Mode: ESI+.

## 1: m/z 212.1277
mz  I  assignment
57.0702  0.24  C4H9+
70.0653  0.05  C4H8N+
85.0648  0.04  C5H9O+
140.0343  0.09  C6H6NO3+ (C5H12 lost)
156.1020  0.09  C8H14NO2+ (C3H4O lost)
168.1020  0.73  C9H14NO2+ (C2H4O lost)
169.1056  0.04
170.0812  0.10  C8H12NO3+ (C3H6 lost)
194.1171  0.05  C11H16NO2+ (H2O lost)
212.1283  1.00  C11H18NO3+ (precursor)
Assignment: The ion is C11H18NO3+. Eluted at 2.9 min.

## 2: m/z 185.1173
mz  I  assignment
67.0544  0.27  C5H7+
79.0543  0.13  C6H7+
81.0700  1.00  C6H9+
93.0699  0.16  C7H9+ (C3H8O3 lost)
121.1012  0.93  C9H13+ (CH2O2 + H2O lost)
123.1169  0.35  C9H15+ (CH2O3 lost)
125.0598  0.12  C7H9O2+ (C3H8O lost)
149.0962  0.21  C10H13O+ (2 H2O lost)
167.1068  0.66  C10H15O2+ (H2O lost)
185.1174  0.97  C10H17O3+ (precursor)
Assignment: The ion is C10H17O3+. Eluted at 2.7 min.

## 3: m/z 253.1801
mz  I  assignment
71.0492  0.37  C4H7O+
109.1012  0.20  C8H13+
121.1012  0.35  C9H13+
127.1118  1.00  C8H15O+
137.0361  0.48
147.1169  0.24  C11H15+
211.0802  0.25
212.0779  0.19
235.1090  0.19
235.1693  0.18  C15H23O2+ (H2O lost)
Assignment: The ion is C15H25O3+. Eluted at 3.1 min.
Ranked candidates for C15H24O3 [M+H]+: 10% Colletoic acid, CC1=CCC2(CC1O)C(C(=O)O)CCC2C(C)C; 90% something else

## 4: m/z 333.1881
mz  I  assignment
121.0649  0.14  C8H9O+
163.0727  1.00  C6H7N6+
165.0885  0.13  C6H9N6+
177.0885  0.09  C7H9N6+
195.0991  0.23
207.0989  0.05
225.1096  0.52
239.1253  0.13  C9H15N6O2+ (C3H10O3 lost)
271.1516  0.04
301.1620  0.04  C11H21N6O4+ (CH4O lost)
Assignment: Likely formula C12H24N6O5 ([M+H]+, ion C12H25N6O5+). Eluted at 3.3 min.
Ranked candidates for C12H24N6O5 [M+H]+: 47% COCN(COC)c1nc(NCO)nc(N(COC)COC)n1; 30% COCNc1nc(N(CO)COC)nc(N(COC)COC)n1; 23% something else

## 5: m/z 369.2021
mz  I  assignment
69.0700  0.41  C5H9+
111.0805  0.93  C7H11O+
115.0866  0.32  C5H11N2O+
139.0754  0.99  C8H11O2+
142.0863  0.67  C7H12NO2+
157.0859  0.28  C8H13O3+
161.0921  0.30  C6H13N2O3+
165.1274  0.44  C11H17O+
238.1438  0.58  C13H20NO3+
298.1648  1.00  C15H24NO5+ (C3H5NO lost)
Assignment: The ion is C18H29N2O6+. Eluted at 3.1 min.

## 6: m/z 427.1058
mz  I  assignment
81.0700  0.23  C6H9+
95.0856  0.58  C7H11+
123.0805  1.00  C8H11O+
167.0340  0.15  C8H7O4+
193.0498  0.24  C10H9O4+
259.0633  0.75  C11H15O5S+
273.1125  0.21  C16H17O4+
291.1228  0.52  C16H19O5+
407.1647  0.56
427.1091  0.30  C19H23O9S+ (precursor)
Assignment: Likely formula C19H22O9S ([M+H]+, ion C19H23O9S+). Class: Macrolides and analogues. Eluted at 3.1 min.
Ranked candidates for C19H22O9S [M+H]+: 7% CC1CCCC(S(=O)CC(=O)C(=O)O)CC(=O)c2c(O)cc(O)cc2CC(=O)O1 (in silico); 5% Cyclosulfoxicurvularin, CC1CCCC2C(C(=O)c3c(O)cc(O)cc3CC(=O)O1)C(O)(C(=O)O)C[S+]2[O-]; 88% something else

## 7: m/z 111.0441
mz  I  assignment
55.0546  0.10  C4H7+ (C2O2 lost)
65.0388  0.28  C5H5+ (CH2O2 lost)
67.0544  1.00  C5H7+ (CO2 lost)
68.0496  0.05
68.0577  0.03
69.0700  0.05
83.0492  0.32  C5H7O+ (CO lost)
87.0041  0.03
93.0336  0.21  C6H5O+ (H2O lost)
111.0441  0.38  C6H7O2+ (precursor)
Assignment: The ion is C6H7O2+. Eluted at 2.9 min.

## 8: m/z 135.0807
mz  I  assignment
79.0543  1.00  C6H7+ (C3H4O lost)
91.0543  0.49  C7H7+ (C2H4O lost)
93.0699  0.32  C7H9+ (C2H2O lost)
95.0492  0.13  C6H7O+ (C3H4 lost)
107.0492  0.80  C7H7O+ (C2H4 lost)
107.0856  0.52  C8H11+ (CO lost)
117.0698  0.13  C9H9+ (H2O lost)
123.0441  0.15
125.0598  0.24
135.0811  0.97  C9H11O+ (precursor)
Assignment: The ion is C9H11O+. Eluted at 2.9 min.

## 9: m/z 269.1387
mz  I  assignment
81.0700  0.36  C6H9+
109.0649  0.41  C7H9O+
125.0598  0.33  C7H9O2+
127.0754  0.31  C7H11O2+
137.0598  0.99  C8H9O2+
173.0963  0.18  C12H13O+ (C2H8O4 lost)
223.1329  0.22  C13H19O3+ (CH2O2 lost)
233.1173  0.81  C14H17O3+ (2 H2O lost)
251.1279  0.19  C14H19O4+ (H2O lost)
269.1385  1.00  C14H21O5+ (precursor)
Assignment: The ion is C14H21O5+. Eluted at 3.3 min.

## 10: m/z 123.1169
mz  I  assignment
55.0546  0.03
57.0702  0.03
67.0544  0.34  C5H7+ (C4H8 lost)
79.0543  0.08  C6H7+ (C3H8 lost)
81.0699  1.00  C6H9+ (C3H6 lost)
82.0732  0.05
95.0492  0.05
95.0856  0.06  C7H11+ (C2H4 lost)
123.1169  0.30  C9H15+ (precursor)
Assignment: The ion is C9H15+. Eluted at 2.8 min.

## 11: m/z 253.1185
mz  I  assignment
137.0360  0.14
177.0546  0.04
207.1131  0.07  C11H15N2O2+ (CH2O2 lost)
211.0805  0.08
217.1000  0.04
221.0445  0.04
235.1079  1.00  C12H15N2O3+ (H2O lost)
235.1694  0.07
236.1110  0.07
253.1185  0.52  C12H17N2O4+ (precursor)
Assignment: Likely formula C12H16N2O4 ([M+H]+, ion C12H17N2O4+). Eluted at 3.0 min.
Ranked candidates for C12H16N2O4 [M+H]+: 18% 3-ethyl-2,5-pyrazinedipropanoic acid, CCc1nc(CCC(=O)O)cnc1CCC(=O)O; 82% something else

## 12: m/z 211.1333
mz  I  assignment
57.0702  0.32  C4H9+
105.0700  0.25  C8H9+
133.1013  0.20  C10H13+ (C2H6O3 lost)
147.1169  0.50  C11H15+ (CH2O2 + H2O lost)
151.1118  0.37  C10H15O+ (C2H4O2 lost)
157.1013  0.16  C12H13+ (3 H2O lost)
165.1275  0.51  C11H17O+ (CH2O2 lost)
175.1119  1.00  C12H15O+ (2 H2O lost)
193.0501  0.22
193.1224  0.56  C12H17O2+ (H2O lost)
Assignment: Likely formula C12H18O3 ([M+H]+, ion C12H19O3+). Eluted at 3.2 min.
Ranked candidates for C12H18O3 [M+H]+: 8% Jasmonic acid, CCC=CCC1C(=O)CCC1CC(=O)O; 92% something else

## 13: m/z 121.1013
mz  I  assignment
53.0390  0.10  C4H5+ (C5H8 lost)
55.0546  0.07  C4H7+ (C5H6 lost)
65.0388  0.07  C5H5+ (C4H8 lost)
79.0543  0.70  C6H7+ (C3H6 lost)
91.0543  0.49  C7H7+ (C2H6 lost)
93.0699  1.00  C7H9+ (C2H4 lost)
94.0733  0.06
95.0492  0.27
105.0700  0.07  C8H9+ (CH4 lost)
121.1012  0.40  C9H13+ (precursor)
Assignment: The ion is C9H13+. Eluted at 2.9 min.

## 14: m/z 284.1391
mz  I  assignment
70.0653  0.03
123.1169  0.02
130.0652  1.00  C9H8N+ indolylmethyl (quinolinium)
131.0686  0.05
132.0809  0.07  C9H10N+ from *Cc1c[nH]c2ccccc12
159.0918  0.02  C10H11N2+ tryptophan immonium
170.0601  0.11  C11H8NO+
177.0885  0.03
257.0473  0.04
284.1393  0.29  C16H18N3O2+ (precursor)
Assignment: cyclo(L-Trp-L-Pro), C16H17N3O2, [M+H]+, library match (level 2). SMILES O=C1NC(Cc2c[nH]c3ccccc23)C(=O)N2CCCC12 Isomers are not excluded. Belongs to Organic acids and derivatives / Carboxylic acids and derivatives. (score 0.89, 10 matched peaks). Eluted at 3.3 min.

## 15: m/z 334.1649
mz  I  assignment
79.0543  0.10  C6H7+
83.0492  0.09  C5H7O+
95.0492  0.17  C6H7O+
105.0700  0.11  C8H9+
121.0649  1.00  C8H9O+
133.0649  0.13  C9H9O+
135.0805  0.09  C9H11O+
161.0598  0.14  C10H9O2+
163.0727  0.09
334.1649  0.23  C18H24NO5+ (precursor)
Assignment: The ion is C18H24NO5+. Eluted at 3.3 min.

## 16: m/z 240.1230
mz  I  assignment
107.0855  0.03
138.0550  0.40  C7H8NO2+
139.0390  0.03
157.0496  0.56  C7H9O4+ (C5H9N lost)
166.0499  0.17  C8H8NO3+ (C4H10O lost)
181.0859  0.10  C10H13O3+ (C2H5NO lost)
198.1126  0.19  C10H16NO3+ (C2H2O lost)
199.0966  1.00  C10H15O4+ (C2H3N lost)
200.1000  0.06
222.1124  0.05  C12H16NO3+ (H2O lost)
Assignment: The ion is C12H18NO4+. Eluted at 2.8 min.

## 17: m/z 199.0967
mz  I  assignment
121.1012  0.17  C9H13+ (CH2O4 lost)
125.0234  0.16
135.0806  0.20  C9H11O+ (CH2O2 + H2O lost)
139.0391  0.25  C7H7O3+ (C3H8O lost)
142.0500  0.12
153.0910  0.50  C9H13O2+ (CH2O2 lost)
157.0496  1.00  C7H9O4+ (C3H6 lost)
163.0754  0.22  C10H11O2+ (2 H2O lost)
181.0860  0.58  C10H13O3+ (H2O lost)
199.0965  0.61  C10H15O4+ (precursor)
Assignment: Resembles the [M+H]+ spectrum of Frequentin (CCCC=CC=CC1CC(O)C(O)C(=O)C1C=O, m/z 253.1434); the precursor differs by -C4H6. Formula C10H14O4, [M+H]+. The scaffold is a hypothesis. Possibly an in-source product of scan 16. Eluted at 2.8 min.

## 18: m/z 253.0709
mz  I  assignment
102.0914  0.08
120.0575  0.07
123.1169  0.06
151.0390  0.38  C8H7O3+
161.0598  0.09  C10H9O2+ (C2H4O4 lost)
193.0497  0.17  C10H9O4+ (C2H4O2 lost)
211.1442  0.07
235.0602  1.00  C12H11O5+ (H2O lost)
236.0637  0.08
253.0706  0.09  C12H13O6+ (precursor)
Assignment: Likely formula C12H12O6 ([M+H]+, ion C12H13O6+). Eluted at 2.8 min.
Ranked candidates for C12H12O6 [M+H]+: 10% Cc1cc(O)cc2c1C(=O)CC(O)(CC(=O)O)O2 (in silico); 6% 5-(2,4-dihydroxy-6-methylphenyl)-3,5-dioxopentanoic acid, Cc1cc(O)cc(O)c1C(=O)CC(=O)CC(=O)O; 6% CC1(O)CC(=O)c2c(CC(=O)O)cc(O)cc2O1 (in silico); 78% something else

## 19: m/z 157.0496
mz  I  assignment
71.0492  0.02  C4H7O+ (C3H2O3 lost)
83.0491  0.02  C5H7O+ (C2H2O3 lost)
95.0128  0.31  C5H3O2+ (C2H6O2 lost)
95.0492  0.04  C6H7O+ (CH2O3 lost)
97.0284  0.20  C5H5O2+ (C2H4O2 lost)
97.0648  0.02
115.0390  0.06  C5H7O3+ (C2H2O lost)
139.0390  0.17  C7H7O3+ (H2O lost)
139.1118  0.02
157.0495  1.00  C7H9O4+ (precursor)
Assignment: The ion is C7H9O4+. Eluted at 3.2 min.

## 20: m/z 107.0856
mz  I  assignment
53.0390  0.06  C4H5+ (C4H6 lost)
65.0388  0.21  C5H5+ (C3H6 lost)
67.0544  0.05  C5H7+ (C3H4 lost)
79.0543  1.00  C6H7+ (C2H4 lost)
80.0496  0.09
80.0575  0.06
91.0543  0.61  C7H7+ (CH4 lost)
95.0492  0.15
105.0700  0.24
107.0856  0.70  C8H11+ (precursor)
Assignment: The ion is C8H11+. Eluted at 3.1 min.

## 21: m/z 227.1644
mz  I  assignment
81.0699  0.36  C6H9+
109.1013  0.61  C8H13+
121.1012  0.84  C9H13+
149.0962  0.33  C10H13O+ (C3H10O2 lost)
151.1119  0.39  C10H15O+ (C3H8O2 lost)
165.0887  0.38
167.1067  1.00  C10H15O2+ (C3H8O lost)
185.1173  0.96  C10H17O3+ (C3H6 lost)
209.1077  0.82
209.1526  0.29
Assignment: Likely formula C13H22O3 ([M+H]+, ion C13H23O3+). Eluted at 3.2 min.

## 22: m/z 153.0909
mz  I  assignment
67.0544  0.28  C5H7+ (C4H6O2 lost)
79.0543  0.08  C6H7+ (C3H6O2 lost)
81.0699  0.06  C6H9+ (C3H4O2 lost)
83.0491  0.10  C5H7O+ (C4H6O lost)
93.0335  0.06  C6H5O+ (C3H8O lost)
107.0856  0.36  C8H11+ (CH2O2 lost)
111.0441  1.00  C6H7O2+ (C3H6 lost)
125.0961  0.05  C8H13O+ (CO lost)
135.0805  0.16  C9H11O+ (H2O lost)
153.0910  0.32  C9H13O2+ (precursor)
Assignment: The ion is C9H13O2+. May be an in-source fragment. Eluted at 2.9 min.

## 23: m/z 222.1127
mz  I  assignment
111.0441  0.13  C6H7O2+
138.0551  0.23  C7H8NO2+ (C5H8O lost)
139.0391  0.14  C7H7O3+ (C5H9N lost)
149.0235  0.16  C8H5O3+ (C4H11N lost)
149.0598  0.12  C9H9O2+ (C3H7NO lost)
153.0911  0.31  C9H13O2+ (C3H3NO lost)
181.0859  0.30  C10H13O3+ (C2H3N lost)
194.1177  0.12  C11H16NO2+ (CO lost)
205.0858  0.16  C12H13O3+ (NH3 lost)
222.1124  1.00  C12H16NO3+ (precursor)
Assignment: The ion is C12H16NO3+. Eluted at 3.2 min.

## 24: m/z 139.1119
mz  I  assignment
79.0543  0.15  C6H7+ (C3H8O lost)
81.0699  0.68  C6H9+ (C3H6O lost)
83.0491  0.31  C5H7O+ (C4H8 lost)
93.0699  0.35  C7H9+ (C2H6O lost)
95.0128  0.44
95.0855  0.18  C7H11+ (C2H4O lost)
97.0648  0.26  C6H9O+ (C3H6 lost)
121.0284  0.15
121.1012  0.43  C9H13+ (H2O lost)
139.1118  1.00  C9H15O+ (precursor)
Assignment: The ion is C9H15O+. Eluted at 2.8 min.

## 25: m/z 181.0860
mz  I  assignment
79.0543  0.25  C6H7+
93.0700  0.28  C7H9+ (C3H4O3 lost)
95.0492  0.42  C6H7O+ (C4H6O2 lost)
95.0856  0.81  C7H11+ (C3H2O3 lost)
107.0856  1.00  C8H11+ (C2H2O3 lost)
121.0648  0.26  C8H9O+ (C2H4O2 lost)
135.0806  0.51  C9H11O+ (CH2O2 lost)
139.0391  0.40  C7H7O3+ (C3H6 lost)
163.0754  0.44  C10H11O2+ (H2O lost)
181.0859  0.83  C10H13O3+ (precursor)
Assignment: The ion is C10H13O3+. Eluted at 2.9 min.

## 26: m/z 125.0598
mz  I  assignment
79.0543  1.00  C6H7+ (CH2O2 lost)
80.0576  0.07
81.0699  0.53  C6H9+ (CO2 lost)
82.0732  0.20
83.0128  0.06  C4H3O2+ (C3H6 lost)
83.0492  0.06  C5H7O+ (C2H2O lost)
97.0285  0.08  C5H5O2+ (C2H4 lost)
97.0649  0.32  C6H9O+ (CO lost)
107.0492  0.11  C7H7O+ (H2O lost)
125.0599  0.39  C7H9O2+ (precursor)
Assignment: The ion is C7H9O2+. Eluted at 3.2 min.

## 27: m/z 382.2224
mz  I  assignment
81.0699  0.07  C6H9+
121.1012  0.21  C9H13+
149.0961  0.12  C10H13O+
153.0911  0.06  C9H13O2+
167.1068  0.27  C10H15O2+
185.1174  0.60  C10H17O3+
186.1210  0.05
198.1127  1.00  C10H16NO3+
199.1159  0.06
289.1548  0.06
Assignment: The ion is C20H32NO6+. Eluted at 3.2 min.

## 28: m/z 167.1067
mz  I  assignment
79.0542  0.64  C6H7+ (C4H8O2 lost)
81.0699  0.28  C6H9+ (C4H6O2 lost)
84.9597  0.45
93.0699  0.48  C7H9+ (C3H6O2 lost)
111.0441  0.23  C6H7O2+ (C4H8 lost)
121.1012  1.00  C9H13+ (CH2O2 lost)
123.0804  0.40  C8H11O+ (C2H4O lost)
125.0597  0.62  C7H9O2+ (C3H6 lost)
149.0961  0.37  C10H13O+ (H2O lost)
167.1066  0.81  C10H15O2+ (precursor)
Assignment: The ion is C10H15O2+. Eluted at 2.7 min.

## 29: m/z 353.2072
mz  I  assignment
55.0546  0.24  C4H7+
95.0856  0.46  C7H11+
97.1012  0.62  C7H13+
123.0805  1.00  C8H11O+
140.0707  0.37  C7H10NO2+
141.0659  0.60  C6H9N2O2+
165.1275  0.65  C11H17O+
257.1133  0.28  C11H17N2O5+ (C7H12 lost)
264.1595  0.37  C15H22NO3+ (C3H7NO2 lost)
353.2070  0.60  C18H29N2O5+ (precursor)
Assignment: The ion is C18H29N2O5+. Eluted at 3.2 min.

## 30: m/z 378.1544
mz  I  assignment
81.0336  0.17  C5H5O+
95.0492  0.38  C6H7O+
107.0492  0.21  C7H7O+
120.0576  0.46  C8H8O+•
121.0649  1.00  C8H9O+
133.0650  0.24  C9H9O+
151.0750  0.18  C9H11O2+
296.1455  0.24
360.1448  0.24  C19H22NO6+ (H2O lost)
378.1543  0.93  C19H24NO7+ (precursor)
Assignment: Tentative composition C19H24NO7+. Eluted at 3.2 min.

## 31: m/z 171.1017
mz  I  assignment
72.0445  0.04
89.0710  0.07
93.0700  0.34  C7H9+ (C2H6O3 lost)
107.0857  0.06  C8H11+ (CH2O2 + H2O lost)
109.0649  1.00  C7H9O+ (C2H6O2 lost)
110.0682  0.05
111.0805  0.26  C7H11O+ (C2H4O2 lost)
135.0806  0.28  C9H11O+ (2 H2O lost)
153.0911  0.27  C9H13O2+ (H2O lost)
171.1016  0.28  C9H15O3+ (precursor)
Assignment: Level 3: related to the [M+H]+ ion of a known compound, CC=CC(CC(=O)O)CC(=O)O, with +CH2 -O (-1.9793 Da). Formula C9H14O3, [M+H]+. Treat the relationship as a lead only. Eluted at 3.4 min.

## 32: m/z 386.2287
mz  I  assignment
111.0805  0.53  C7H11O+
115.0867  0.24  C5H11N2O+
139.0755  0.64  C8H11O2+
142.0864  0.35  C7H12NO2+
143.0815  0.19  C6H11N2O2+
161.0921  0.29  C6H13N2O3+
165.1275  0.54  C11H17O+
238.1438  0.59  C13H20NO3+
298.1649  1.00  C15H24NO5+ (C3H8N2O lost)
369.2020  0.50  C18H29N2O6+ (NH3 lost)
Assignment: The ion is C18H32N3O6+. Eluted at 3.1 min.

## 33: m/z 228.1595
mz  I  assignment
58.0655  0.63
81.0700  0.48  C6H9+
85.0649  0.48  C5H9O+
109.1013  0.47  C8H13+
116.1071  0.79
123.1168  0.65  C9H15+
165.0895  0.64
183.1017  1.00  C10H15O3+ (C2H7N lost)
210.1132  0.42
228.1593  0.35  C12H22NO3+ (precursor)
Assignment: The ion is C12H22NO3+. Eluted at 2.7 min.

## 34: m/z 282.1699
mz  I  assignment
55.0546  0.17  C4H7+
69.0700  0.50  C5H9+
97.0649  0.26  C6H9O+
97.1013  0.44  C7H13+
113.0961  0.92  C7H13O+
141.0911  1.00  C8H13O2+
165.1275  0.22  C11H17O+
170.1176  0.23  C9H16NO2+
254.1753  0.11  C14H24NO3+ (CO lost)
282.1701  0.43  C15H24NO4+ (precursor)
Assignment: The ion is C15H24NO4+. Eluted at 3.2 min.

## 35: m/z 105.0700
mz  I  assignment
53.0390  0.12  C4H5+ (C4H4 lost)
58.0655  0.07
65.0388  0.34  C5H5+ (C3H4 lost)
77.0385  0.02  C6H5+ (C2H4 lost)
79.0543  0.17  C6H7+ (C2H2 lost)
91.0543  0.03  C7H7+ (CH2 lost)
95.0492  0.28
96.0524  0.02
103.0543  0.12
105.0700  1.00  C8H9+ (precursor)
Assignment: The ion is C8H9+. Eluted at 3.3 min.

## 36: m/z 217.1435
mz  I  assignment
67.0544  0.14  C5H7+
79.0543  0.18  C6H7+
81.0699  0.44  C6H9+
93.0699  0.19  C7H9+
121.1012  1.00  C9H13+ (C2H8O4 lost)
123.1168  0.16  C9H15+ (C2H6O4 lost)
125.0597  0.13
149.0961  0.25  C10H13O+ (CH8O3 lost)
167.1067  0.58  C10H15O2+ (CH6O2 lost)
185.1172  0.85  C10H17O3+ (CH4O lost)
Assignment: Likely formula C11H20O4 ([M+H]+, ion C11H21O4+). Eluted at 2.7 min.

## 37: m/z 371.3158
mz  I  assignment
55.0545  0.06  C4H7+
57.0702  0.16  C4H9+
71.0856  0.22  C5H11+
89.0596  0.06
91.0574  0.06
101.0598  0.40  C5H9O2+
111.0441  0.40  C6H7O2+
129.0547  0.75  C6H9O3+
147.0652  1.00  C6H11O4+
331.0424  0.84
Assignment: Likely formula C22H42O4 ([M+H]+, ion C22H43O4+). Class: Fatty Acyls. Eluted at 2.7 min.
Ranked candidates for C22H42O4 [M+H]+: 30% Di(2-ethylhexyl) adipate, CCCCC(CC)COC(=O)CCCCC(=O)OCC(CC)CCCC; 9% Dioctyl adipate, CCCCCCCCOC(=O)CCCCC(=O)OCCCCCCCC; 61% something else

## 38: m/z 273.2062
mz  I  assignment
71.0493  0.52  C4H7O+
95.0856  0.30  C7H11+
133.1013  0.41  C10H13+
145.1013  0.29  C11H13+
149.1326  0.53  C11H17+
151.1118  0.29
191.1796  0.51  C14H23+ (CH6O4 lost)
201.1639  0.37  C15H21+ (H8O4 lost)
219.1745  1.00  C15H23O+ (3 H2O lost)
237.1850  0.87  C15H25O2+ (2 H2O lost)
Assignment: Likely formula C15H28O4 ([M+H]+, ion C15H29O4+). Eluted at 3.3 min.

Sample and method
Species: Alternaria
Instrument: Q Exactive
Preparation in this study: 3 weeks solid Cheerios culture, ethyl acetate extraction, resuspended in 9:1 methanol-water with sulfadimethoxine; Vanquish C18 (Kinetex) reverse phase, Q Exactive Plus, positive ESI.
Time: 3 weeks
Extract: ethyl acetate
Method: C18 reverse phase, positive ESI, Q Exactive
Material: fungal culture extract
Study: Chemical and Genetic Fungal Diversity
